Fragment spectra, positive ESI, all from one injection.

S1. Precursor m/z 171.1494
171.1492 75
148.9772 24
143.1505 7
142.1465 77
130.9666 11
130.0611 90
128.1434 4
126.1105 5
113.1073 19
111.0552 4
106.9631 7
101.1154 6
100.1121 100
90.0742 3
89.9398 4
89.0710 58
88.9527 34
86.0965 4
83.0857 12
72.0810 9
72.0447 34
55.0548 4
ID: Ion C9H19N2O+, likely [M+H]+ of C9H18N2O; structure open. (p = 0.94). Eluted at 4.6 min.
Assigned peaks: 55.0548 = C4H7+; 72.0447 = C3H6NO+; 72.0810 = C4H10N+; 83.0857 = C6H11+; 86.0965 = C5H12N+; 89.0710 = C3H9N2O+; 100.1121 = C6H14N+; 113.1073 = C6H13N2+; 171.1492 = C9H19N2O+ (precursor)

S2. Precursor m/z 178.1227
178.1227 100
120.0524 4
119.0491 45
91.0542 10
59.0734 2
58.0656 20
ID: Ion formula C11H16NO+; adduct and structure open. (p = 1.00). Eluted at 4.6 min.
Possible structures for C11H16NO [M]+ (probability): (3-formylphenyl)methyl-trimethylazanium, C[N+](C)(C)Cc1cccc(C=O)c1 34%; (2-formylphenyl)methyl-trimethylazanium, C[N+](C)(C)Cc1ccccc1C=O 27%; trimethyl(phenacyl)azanium, C[N+](C)(C)CC(=O)c1ccccc1 16%; (4-formylphenyl)methyl-trimethylazanium, C[N+](C)(C)Cc1ccc(C=O)cc1 4%; none of these 19%
Assigned peaks: 58.0656 = C3H8N+; 91.0542 = C7H7+; 119.0491 = C8H7O+; 178.1227 = C11H16NO+ (precursor)

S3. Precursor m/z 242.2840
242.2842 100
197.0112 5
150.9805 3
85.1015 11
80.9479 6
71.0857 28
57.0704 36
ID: Ion formula C16H36N+; adduct and structure open. Likely class: Organonitrogen compounds. (p = 1.00). Eluted at 4.8 min.
Assigned peaks: 57.0704 = C4H9+; 71.0857 = C5H11+; 85.1015 = C6H13+; 242.2842 = C16H36N+ (precursor)

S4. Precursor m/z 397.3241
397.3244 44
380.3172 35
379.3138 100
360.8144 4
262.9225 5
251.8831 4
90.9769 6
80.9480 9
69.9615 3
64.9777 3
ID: Unknown. Eluted at 4.8 min.

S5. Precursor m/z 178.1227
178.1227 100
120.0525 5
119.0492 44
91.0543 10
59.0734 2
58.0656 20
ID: Ion formula C11H16NO+; adduct and structure open. Likely class: Benzene and substituted derivatives. (p = 1.00). Eluted at 4.8 min.
Possible structures for C11H16NO [M]+ (probability): (3-formylphenyl)methyl-trimethylazanium, C[N+](C)(C)Cc1cccc(C=O)c1 34%; (2-formylphenyl)methyl-trimethylazanium, C[N+](C)(C)Cc1ccccc1C=O 27%; trimethyl(phenacyl)azanium, C[N+](C)(C)CC(=O)c1ccccc1 16%; (4-formylphenyl)methyl-trimethylazanium, C[N+](C)(C)Cc1ccc(C=O)cc1 4%; none of these 19%
Assigned peaks: 58.0656 = C3H8N+; 91.0543 = C7H7+; 119.0492 = C8H7O+; 178.1227 = C11H16NO+ (precursor)

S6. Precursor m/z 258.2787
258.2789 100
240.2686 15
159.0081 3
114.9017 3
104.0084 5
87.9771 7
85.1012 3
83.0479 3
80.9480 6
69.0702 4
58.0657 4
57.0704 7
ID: Ion formula C16H36NO+; adduct and structure open. (p = 0.99). Eluted at 4.9 min.
Possible structures for C16H35NO [M+H]+ (probability): 1-aminohexadecan-2-ol, CCCCCCCCCCCCCCC(O)CN 20%; none of these 80%
Assigned peaks: 57.0704 = C4H9+; 58.0657 = C3H8N+; 69.0702 = C5H9+; 85.1012 = C6H13+; 240.2686 = C16H34N+; 258.2789 = C16H36NO+ (precursor)

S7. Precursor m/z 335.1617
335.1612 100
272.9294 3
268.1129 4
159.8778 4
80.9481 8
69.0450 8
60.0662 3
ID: Not annotated. Eluted at 4.9 min.

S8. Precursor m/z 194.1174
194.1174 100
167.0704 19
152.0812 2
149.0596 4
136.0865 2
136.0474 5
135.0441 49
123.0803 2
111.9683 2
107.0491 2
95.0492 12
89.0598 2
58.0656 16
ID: Ion formula C11H16NO2+; adduct and structure open. (p = 0.97). Eluted at 5.0 min.
Assigned peaks: 58.0656 = C3H8N+; 95.0492 = C6H7O+; 107.0491 = C7H7O+; 135.0441 = C8H7O2+; 149.0596 = C9H9O2+; 194.1174 = C11H16NO2+ (precursor)

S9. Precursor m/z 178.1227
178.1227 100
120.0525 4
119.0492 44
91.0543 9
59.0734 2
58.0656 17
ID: Ion formula C11H16NO+; adduct and structure open. (p = 1.00). Eluted at 5.0 min.
Possible structures for C11H16NO [M]+ (probability): (3-formylphenyl)methyl-trimethylazanium, C[N+](C)(C)Cc1cccc(C=O)c1 34%; (2-formylphenyl)methyl-trimethylazanium, C[N+](C)(C)Cc1ccccc1C=O 27%; trimethyl(phenacyl)azanium, C[N+](C)(C)CC(=O)c1ccccc1 16%; (4-formylphenyl)methyl-trimethylazanium, C[N+](C)(C)Cc1ccc(C=O)cc1 4%; none of these 19%
Assigned peaks: 58.0656 = C3H8N+; 91.0543 = C7H7+; 119.0492 = C8H7O+; 178.1227 = C11H16NO+ (precursor)

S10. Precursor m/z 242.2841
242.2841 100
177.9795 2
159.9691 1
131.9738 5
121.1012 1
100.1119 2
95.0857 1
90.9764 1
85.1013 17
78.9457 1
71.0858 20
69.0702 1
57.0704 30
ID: Ion formula C16H36N+; adduct and structure open. (p = 1.00). Eluted at 5.1 min.
Assigned peaks: 57.0704 = C4H9+; 69.0702 = C5H9+; 71.0858 = C5H11+; 85.1013 = C6H13+; 100.1119 = C6H14N+; 242.2841 = C16H36N+ (precursor)

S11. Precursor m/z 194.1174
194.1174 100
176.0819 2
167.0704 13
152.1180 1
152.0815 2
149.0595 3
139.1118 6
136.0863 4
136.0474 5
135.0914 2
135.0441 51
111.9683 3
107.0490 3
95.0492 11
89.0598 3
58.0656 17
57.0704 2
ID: Ion formula C11H16NO2+; adduct and structure open. (p = 0.97). Eluted at 5.2 min.
Assigned peaks: 58.0656 = C3H8N+; 95.0492 = C6H7O+; 107.0490 = C7H7O+; 135.0441 = C8H7O2+; 139.1118 = C9H15O+; 149.0595 = C9H9O2+; 194.1174 = C11H16NO2+ (precursor)

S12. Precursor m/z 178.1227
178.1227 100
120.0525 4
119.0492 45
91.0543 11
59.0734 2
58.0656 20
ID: Ion formula C11H16NO+; adduct and structure open. (p = 1.00). Eluted at 5.2 min.
Possible structures for C11H16NO [M]+ (probability): (3-formylphenyl)methyl-trimethylazanium, C[N+](C)(C)Cc1cccc(C=O)c1 34%; (2-formylphenyl)methyl-trimethylazanium, C[N+](C)(C)Cc1ccccc1C=O 27%; trimethyl(phenacyl)azanium, C[N+](C)(C)CC(=O)c1ccccc1 16%; (4-formylphenyl)methyl-trimethylazanium, C[N+](C)(C)Cc1ccc(C=O)cc1 4%; none of these 19%
Assigned peaks: 58.0656 = C3H8N+; 91.0543 = C7H7+; 119.0492 = C8H7O+; 178.1227 = C11H16NO+ (precursor)

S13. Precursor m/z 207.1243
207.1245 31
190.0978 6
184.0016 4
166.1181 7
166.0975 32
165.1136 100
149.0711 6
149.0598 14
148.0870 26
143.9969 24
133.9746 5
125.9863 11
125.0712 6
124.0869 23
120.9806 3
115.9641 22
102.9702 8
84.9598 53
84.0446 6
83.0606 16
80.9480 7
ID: Ion formula C10H15N4O+; adduct and structure open. (p = 0.96). Eluted at 5.2 min.
Assigned peaks: 83.0606 = C4H7N2+; 84.0446 = C4H6NO+; 124.0869 = C6H10N3+; 125.0712 = C6H9N2O+; 148.0870 = C8H10N3+; 149.0711 = C8H9N2O+; 165.1136 = C8H13N4+; 166.0975 = C8H12N3O+; 190.0978 = C10H12N3O+; 207.1245 = C10H15N4O+ (precursor)

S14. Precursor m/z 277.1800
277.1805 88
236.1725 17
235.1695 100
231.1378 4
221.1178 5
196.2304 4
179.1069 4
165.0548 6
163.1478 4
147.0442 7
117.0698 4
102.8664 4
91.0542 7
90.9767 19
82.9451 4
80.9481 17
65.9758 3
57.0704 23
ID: Ion formula C17H25O3+; adduct and structure open. (p = 0.95). Eluted at 5.3 min.
Possible structures for C17H24O3 [M+H]+ (probability): C=C(C)COc1cc(C)c(OC(C)=O)c(C(C)(C)C)c1 11%; (2,6-ditert-butyl-4-formylphenyl) acetate, CC(=O)Oc1c(C(C)(C)C)cc(C=O)cc1C(C)(C)C 5%; C=C(C)Cc1c(O)cc(C(C)(C)C)c(OC(C)=O)c1C 5%; none of these 79%
Assigned peaks: 57.0704 = C4H9+; 91.0542 = C7H7+; 147.0442 = C9H7O2+; 165.0548 = C9H9O3+; 221.1178 = C13H17O3+; 231.1378 = C15H19O2+; 235.1695 = C15H23O2+; 277.1805 = C17H25O3+ (precursor)

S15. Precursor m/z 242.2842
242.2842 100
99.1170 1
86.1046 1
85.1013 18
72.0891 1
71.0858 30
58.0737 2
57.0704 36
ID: Ion formula C16H36N+; adduct and structure open. Likely class: Organonitrogen compounds. (p = 1.00). Eluted at 5.3 min.
Assigned peaks: 57.0704 = C4H9+; 71.0858 = C5H11+; 85.1013 = C6H13+; 242.2842 = C16H36N+ (precursor)

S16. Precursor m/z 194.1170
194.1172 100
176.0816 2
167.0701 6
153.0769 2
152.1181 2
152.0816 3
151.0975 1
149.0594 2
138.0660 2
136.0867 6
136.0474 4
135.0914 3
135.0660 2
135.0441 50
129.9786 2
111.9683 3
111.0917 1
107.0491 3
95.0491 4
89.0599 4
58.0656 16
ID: Ion formula C11H16NO2+; adduct and structure open. (p = 1.00). Eluted at 5.3 min.
Possible structures for C11H16NO2 [M]+ (probability): (4-carboxyphenyl)methyl-trimethylazanium, C[N+](C)(C)Cc1ccc(C(=O)O)cc1 41%; none of these 59%
Assigned peaks: 58.0656 = C3H8N+; 95.0491 = C6H7O+; 107.0491 = C7H7O+; 135.0441 = C8H7O2+; 149.0594 = C9H9O2+; 194.1172 = C11H16NO2+ (precursor)

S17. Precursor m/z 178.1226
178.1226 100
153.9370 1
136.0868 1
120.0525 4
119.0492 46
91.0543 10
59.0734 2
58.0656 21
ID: Ion formula C11H16NO+; adduct and structure open. (p = 1.00). Eluted at 5.3 min.
Possible structures for C11H16NO [M]+ (probability): (3-formylphenyl)methyl-trimethylazanium, C[N+](C)(C)Cc1cccc(C=O)c1 34%; (2-formylphenyl)methyl-trimethylazanium, C[N+](C)(C)Cc1ccccc1C=O 27%; trimethyl(phenacyl)azanium, C[N+](C)(C)CC(=O)c1ccccc1 16%; (4-formylphenyl)methyl-trimethylazanium, C[N+](C)(C)Cc1ccc(C=O)cc1 4%; none of these 19%
Assigned peaks: 58.0656 = C3H8N+; 91.0543 = C7H7+; 119.0492 = C8H7O+; 178.1226 = C11H16NO+ (precursor)

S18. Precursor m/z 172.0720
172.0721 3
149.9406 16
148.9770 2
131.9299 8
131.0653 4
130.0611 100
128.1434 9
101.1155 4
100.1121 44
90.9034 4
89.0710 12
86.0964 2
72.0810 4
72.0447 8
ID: Ion C6H10N3O3+, likely [M+H]+ of C6H9N3O3; structure open. (p = 0.92). Eluted at 5.3 min.
Possible structures for C6H9N3O3 [M+H]+ (probability): 1-[2-(nitromethylidene)imidazolidin-1-yl]ethanone, CC(=O)N1CCNC1=C[N+](=O)[O-] 11%; none of these 89%
Assigned peaks: 72.0447 = C3H6NO+; 89.0710 = C3H9N2O+; 130.0611 = C4H8N3O2+; 172.0721 = C6H10N3O3+ (precursor)

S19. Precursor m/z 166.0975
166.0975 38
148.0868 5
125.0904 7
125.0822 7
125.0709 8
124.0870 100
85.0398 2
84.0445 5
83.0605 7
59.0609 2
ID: Ion formula C8H12N3O+; adduct and structure open. (p = 0.99). Eluted at 5.4 min.
Assigned peaks: 83.0605 = C4H7N2+; 84.0445 = C4H6NO+; 124.0870 = C6H10N3+; 125.0709 = C6H9N2O+; 148.0868 = C8H10N3+; 166.0975 = C8H12N3O+ (precursor)

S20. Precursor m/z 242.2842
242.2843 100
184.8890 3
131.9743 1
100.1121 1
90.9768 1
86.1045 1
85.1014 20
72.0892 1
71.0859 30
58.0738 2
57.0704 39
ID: Ion formula C16H36N+; adduct and structure open. (p = 1.00). Eluted at 5.5 min.
Assigned peaks: 57.0704 = C4H9+; 71.0859 = C5H11+; 85.1014 = C6H13+; 242.2843 = C16H36N+ (precursor)

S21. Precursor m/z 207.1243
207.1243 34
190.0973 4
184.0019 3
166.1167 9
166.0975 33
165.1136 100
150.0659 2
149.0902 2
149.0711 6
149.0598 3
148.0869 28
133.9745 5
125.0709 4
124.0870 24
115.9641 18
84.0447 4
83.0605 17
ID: Ion formula C10H15N4O+; adduct and structure open. (p = 1.00). Eluted at 5.5 min.
Assigned peaks: 83.0605 = C4H7N2+; 84.0447 = C4H6NO+; 124.0870 = C6H10N3+; 125.0709 = C6H9N2O+; 148.0869 = C8H10N3+; 149.0711 = C8H9N2O+; 165.1136 = C8H13N4+; 166.0975 = C8H12N3O+; 190.0973 = C10H12N3O+; 207.1243 = C10H15N4O+ (precursor)

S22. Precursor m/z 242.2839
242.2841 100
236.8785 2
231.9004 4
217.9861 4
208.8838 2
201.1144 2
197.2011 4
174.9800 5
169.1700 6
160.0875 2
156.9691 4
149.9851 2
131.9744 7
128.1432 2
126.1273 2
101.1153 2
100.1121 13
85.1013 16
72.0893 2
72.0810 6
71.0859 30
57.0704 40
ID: Ion formula C16H36N+; adduct and structure open. May be an in-source fragment. (p = 1.00). Eluted at 5.7 min.
Assigned peaks: 57.0704 = C4H9+; 71.0859 = C5H11+; 72.0810 = C4H10N+; 85.1013 = C6H13+; 100.1121 = C6H14N+; 128.1432 = C8H18N+; 242.2841 = C16H36N+ (precursor)

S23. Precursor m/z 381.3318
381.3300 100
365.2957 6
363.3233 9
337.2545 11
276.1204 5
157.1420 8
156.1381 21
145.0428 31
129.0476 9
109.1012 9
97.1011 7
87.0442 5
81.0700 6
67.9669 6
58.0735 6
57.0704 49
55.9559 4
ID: Ion formula C19H45N2O5+; adduct and structure open. Another ion of the same compound would help confirm this. (p = 0.91). Eluted at 5.7 min.
Assigned peaks: 57.0704 = C4H9+; 81.0700 = C6H9+; 87.0442 = C4H7O2+; 97.1011 = C7H13+; 109.1012 = C8H13+; 156.1381 = C9H18NO+; 363.3233 = C19H43N2O4+; 381.3300 = C19H45N2O5+ (precursor)

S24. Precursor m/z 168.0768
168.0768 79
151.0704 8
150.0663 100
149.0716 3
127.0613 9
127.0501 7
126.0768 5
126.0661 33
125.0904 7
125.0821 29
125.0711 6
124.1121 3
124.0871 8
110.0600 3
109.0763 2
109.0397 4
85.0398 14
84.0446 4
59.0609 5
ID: Ion C7H10N3O2+, likely [M+H]+ of C7H9N3O2; structure open. (p = 0.94). Eluted at 5.8 min.
Possible structures for C7H9N3O2 [M+H]+ (probability): N-(6-methoxypyrimidin-4-yl)acetamide, COc1cc(NC(C)=O)ncn1 6%; CC(=O)c1c(N)nc(C)[nH]c1=O (in silico) 4%; N-(2-methyl-6-oxo-1H-pyrimidin-4-yl)acetamide, CC(=O)Nc1cc(=O)[nH]c(C)n1 (in silico) 3%; none of these 87%
Assigned peaks: 59.0609 = C2H7N2+; 84.0446 = C4H6NO+; 85.0398 = C3H5N2O+; 109.0397 = C5H5N2O+; 124.0871 = C6H10N3+; 125.0711 = C6H9N2O+; 126.0661 = C5H8N3O+; 127.0501 = C5H7N2O2+; 150.0663 = C7H8N3O+; 168.0768 = C7H10N3O2+ (precursor)

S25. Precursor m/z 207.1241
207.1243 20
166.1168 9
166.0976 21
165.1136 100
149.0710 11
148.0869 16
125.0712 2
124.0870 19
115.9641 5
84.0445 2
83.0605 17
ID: Ion formula C10H15N4O+; adduct and structure open. (p = 0.95). Eluted at 5.9 min.
Assigned peaks: 83.0605 = C4H7N2+; 124.0870 = C6H10N3+; 148.0869 = C8H10N3+; 149.0710 = C8H9N2O+; 165.1136 = C8H13N4+; 166.0976 = C8H12N3O+; 207.1243 = C10H15N4O+ (precursor)

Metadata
Mass spectrometer: Q Exactive
Study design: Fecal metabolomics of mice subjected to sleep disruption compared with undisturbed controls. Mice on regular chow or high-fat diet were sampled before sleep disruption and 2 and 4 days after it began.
Run details: run type: blank
Data set: ONR MouseStudy
Keywords: Sleep Disruption
MassIVE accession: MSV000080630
